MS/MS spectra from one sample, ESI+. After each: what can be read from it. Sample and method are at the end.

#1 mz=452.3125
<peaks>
	57.0340 <6> <C3H5O+>
	74.0226 <5>
	74.9900 <5>
	83.0608 <7> <C4H7N2+>
	88.8842 <6>
	91.8889 <12>
	95.0605 <9> <C5H7N2+>
	110.0715 <65> <C5H8N3+>
	112.0871 <10> <C5H10N3+>
	124.0762 <13> <C7H10NO+>
	156.0766 <36> <C6H10N3O2+>
	180.1021 <52> <C10H14NO2+>
	181.1059 <7>
	255.3191 <7>
	286.9494 <9>
	303.1704 <14>
	336.2429 <8>
	406.3065 <19> <C23H40N3O3+ loss of CH2O2>
	452.3121 <100> <precursor>
</peaks>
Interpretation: Ion C24H42N3O5+, likely [M+H]+ of C24H41N3O5; structure open. RT 209 s.
Candidates for C24H41N3O5 [M+H]+, with the chance of each: O=C(O)CCCCCCCCCCCCCCCCC(=O)NC(Cc1cnc[nH]1)C(=O)O (in silico): 12%; O=C(CCCCCCCC1OC1CCCCCCCCO)NC(Cc1cnc[nH]1)C(=O)O (in silico): 7%; not listed: 81%

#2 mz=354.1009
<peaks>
	62.0605 <10> <C2H8NO+>
	69.0702 <4> <C5H9+>
	74.8881 <3>
	80.9479 <3>
	84.0809 <10> <C5H10N+>
	86.0966 <17> <C5H12N+>
	91.8877 <3>
	91.8902 <4>
	102.8773 <3>
	104.9389 <3>
	112.0758 <11> <C6H10NO+>
	123.0444 <7> <C7H7O2+>
	124.0760 <6> <C7H10NO+>
	152.1074 <6> <C9H14NO+>
	161.0599 <11> <C10H9O2+ loss of C6H11NO4S>
	165.0909 <4>
	171.0444 <7> <C11H7O2+ loss of C5H13NO4S>
	180.0480 <10> <C9H10NOS+ loss of C7H10O5>
	189.0552 <66> <C11H9O3+ loss of C5H11NO3S>
	190.0583 <8>
	198.0591 <11> <C9H12NO2S+ loss of C7H8O4>
	198.1493 <4>
	207.7621 <3>
	216.1600 <4>
	269.0114 <4>
	272.0709 <8>
	273.1363 <5>
	274.1439 <100> <C16H20NO3+ loss of SO3>
	275.1473 <17>
	308.9004 <4>
	354.1013 <41> <precursor>
</peaks>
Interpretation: Ion C16H20NO6S+, likely [M+H]+ of C16H19NO6S; structure open. RT 208 s.
Candidates for C16H19NO6S [M+H]+, with the chance of each: O=C(C=CC=Cc1ccc(O)c(OS(=O)(=O)O)c1)N1CCCCC1 (in silico): 8%; O=C(C=CC=Cc1ccc(OS(=O)(=O)O)c(O)c1)N1CCCCC1 (in silico): 7%; not listed: 85%

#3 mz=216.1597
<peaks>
	57.0705 <4>
	62.0605 <100> <C2H8NO+ loss of C9H14O2>
	64.0190 <3>
	67.0547 <14> <C5H7+ loss of C6H15NO3>
	71.0496 <3>
	80.9480 <46>
	81.0701 <6> <C6H9+ loss of C5H13NO3>
	82.8727 <3>
	83.9023 <3>
	85.0650 <4>
	90.9769 <7>
	91.8891 <5>
	95.0494 <4>
	97.0650 <5> <C6H9O+ loss of C5H13NO2>
	99.0443 <4>
	108.1366 <3>
	109.1013 <28> <C8H13+ loss of C3H9NO3>
	111.0445 <4> <C6H7O2+ loss of C5H15NO>
	132.1283 <3>
	167.0565 <3>
	173.0275 <3>
	191.1684 <3>
	198.1495 <42> <C11H20NO2+ loss of H2O>
	199.1335 <20> <C11H19O3+ loss of NH3>
	199.1532 <5>
	216.1600 <10> <precursor>
</peaks>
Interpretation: Ion C11H22NO3+, likely [M+H]+ of C11H21NO3; structure open. Likely class: Organonitrogen compounds. RT 207 s.
Candidates for C11H21NO3 [M+H]+, with the chance of each: O=CCCCCCCCC(=O)NCCO (in silico): 11%; CC(=O)CCCCCCC(=O)NCCO (in silico): 7%; not listed: 82%

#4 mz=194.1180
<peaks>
	58.0656 <19> <C3H8N+ loss of C8H8O2>
	83.9299 <13>
	85.9456 <8>
	89.0598 <100>
	93.0701 <13> <C7H9+ loss of C4H7NO2>
	95.0855 <7> <C7H11+ loss of C4H5NO2>
	102.9483 <8>
	103.9561 <6>
	105.0702 <7> <C8H9+ loss of C3H7NO2>
	107.0705 <11>
	107.0856 <13> <C8H11+ loss of C3H5NO2>
	119.9512 <8>
	121.1016 <10> <C9H13+ loss of C2H3NO2>
	125.9645 <14>
	126.9724 <20>
	130.0172 <32>
	131.9513 <21>
	133.0864 <28>
	134.9799 <6>
	135.0445 <52> <C8H7O2+ loss of C3H9N>
	135.1172 <70> <C10H15+ loss of CHNO2>
	136.0480 <7>
	137.0968 <7> <C9H13O+ loss of C2H3NO>
	142.9785 <11>
	144.9829 <13>
	149.0601 <23> <C9H9O2+ loss of C2H7N>
	149.9622 <30>
	154.1228 <13>
	163.0392 <11>
	170.9732 <11>
	172.9778 <32>
	173.2110 <6>
	174.8308 <6>
	177.1124 <6>
	191.8629 <7>
	194.1182 <97> <precursor>
</peaks>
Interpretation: Composition C11H16NO2+; not identified further. Possibly formed in the source. RT 218 s.

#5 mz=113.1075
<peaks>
	53.0391 <3>
	55.0184 <2>
	55.0548 <5> <C4H7+ loss of C2H6N2>
	56.0500 <3>
	58.0656 <17> <C3H8N+ loss of C3H5N>
	68.0499 <8> <C4H6N+ loss of C2H7N>
	69.0703 <2>
	70.0655 <100> <C4H8N+ loss of C2H5N>
	71.0294 <55>
	71.0494 <2>
	71.0688 <5>
	71.0732 <2>
	72.0445 <2>
	72.0811 <44> <C4H10N+ loss of C2H3N>
	72.9375 <30>
	74.0968 <3>
	79.0544 <8>
	80.0345 <20>
	81.0575 <4>
	85.0762 <25> <C4H9N2+ loss of C2H4>
	86.0600 <10>
	90.9478 <14>
	94.0652 <3>
	96.0080 <2>
	96.0444 <5>
	96.0808 <99> <C6H10N+ loss of NH3>
	97.0286 <2>
	97.0650 <2>
	97.0842 <7>
	100.0245 <4>
	108.9583 <2>
	113.1075 <57> <precursor>
</peaks>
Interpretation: Composition C6H13N2+; not identified further. RT 213 s.

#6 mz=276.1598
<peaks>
	67.0548 <2> <C5H7+>
	69.0702 <4> <C5H9+>
	71.9176 <3>
	73.0653 <3> <C4H9O+>
	80.9482 <3>
	86.0966 <18> <C5H12N+ loss of C11H10O3>
	91.8880 <5>
	91.8905 <4>
	93.0699 <4> <C7H9+ loss of C9H13NO3>
	111.0444 <3> <C6H7O2+ loss of C10H15NO>
	112.0759 <5> <C6H10NO+ loss of C10H12O2>
	123.0443 <17> <C7H7O2+ loss of C9H15NO>
	138.0918 <8> <C8H12NO+ loss of C8H10O2>
	149.0600 <4> <C9H9O2+ loss of C7H13NO>
	190.1198 <3>
	196.0076 <3>
	276.1596 <100> <precursor>
</peaks>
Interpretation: Ion C16H22NO3+, likely [M+H]+ of C16H21NO3; structure open. RT 214 s.
Candidates for C16H21NO3 [M+H]+, with the chance of each: O=C(C=CCCc1ccc(O)c(O)c1)N1CCCCC1 (in silico): 12%; O=C(C=CCCc1cc(O)cc(O)c1)N1CCCCC1 (in silico): 4%; not listed: 84%

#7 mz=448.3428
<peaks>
	53.8919 <3>
	53.9613 <3>
	81.0701 <3>
	87.0617 <4>
	107.0857 <4>
	110.0716 <5>
	128.0708 <20> <C6H10NO2+>
	136.0622 <6>
	156.1022 <5> <C8H14NO2+>
	161.1326 <7> <C12H17+>
	166.0864 <5> <C9H12NO2+>
	174.8770 <4>
	201.8076 <4>
	384.8423 <4>
	430.3316 <100> <C27H44NO3+ loss of H2O>
	431.3352 <35>
	446.5022 <4>
</peaks>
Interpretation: Composition C27H46NO4+; not identified further. Likely class: Steroids and steroid derivatives. RT 210 s.

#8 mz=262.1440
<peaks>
	57.0704 <9> <C4H9+>
	74.0967 <3>
	80.9480 <10>
	84.0444 <9> <C4H6NO+ loss of C11H14O2>
	84.0953 <4>
	90.9767 <11>
	94.0533 <3>
	103.0626 <3>
	115.0544 <5> <C9H7+ loss of C6H13NO3>
	123.0443 <53> <C7H7O2+ loss of C8H13NO>
	126.0970 <3>
	133.0652 <4>
	140.1074 <14> <C8H14NO+ loss of C7H6O2>
	143.0495 <6> <C10H7O+ loss of C5H13NO2>
	145.0652 <6> <C10H9O+ loss of C5H11NO2>
	147.0444 <13> <C9H7O2+ loss of C6H13NO>
	161.0599 <12> <C10H9O2+ loss of C5H11NO>
	163.0754 <8> <C10H11O2+ loss of C5H9NO>
	171.0443 <8>
	189.0551 <97> <C11H9O3+ loss of C4H11N>
	190.0583 <17>
	194.1185 <4> <C11H16NO2+ loss of C4H4O>
	262.1440 <100> <precursor>
</peaks>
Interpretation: Ion C15H20NO3+, likely [M+H]+ of C15H19NO3; structure open. Likely class: Phenols. RT 213 s.
Candidates for C15H19NO3 [M+H]+, with the chance of each: CC(C)CNC(=O)C=CC=Cc1ccc(O)c(O)c1 (in silico): 20%; not listed: 80%

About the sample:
Source: Homo sapiens
Acquired on: Q Exactive
Preparation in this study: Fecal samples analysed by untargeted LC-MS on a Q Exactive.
Material: feces
Clinical group: inflammatory bowel disease
Data set: IBD Stool Samples Metabolomics
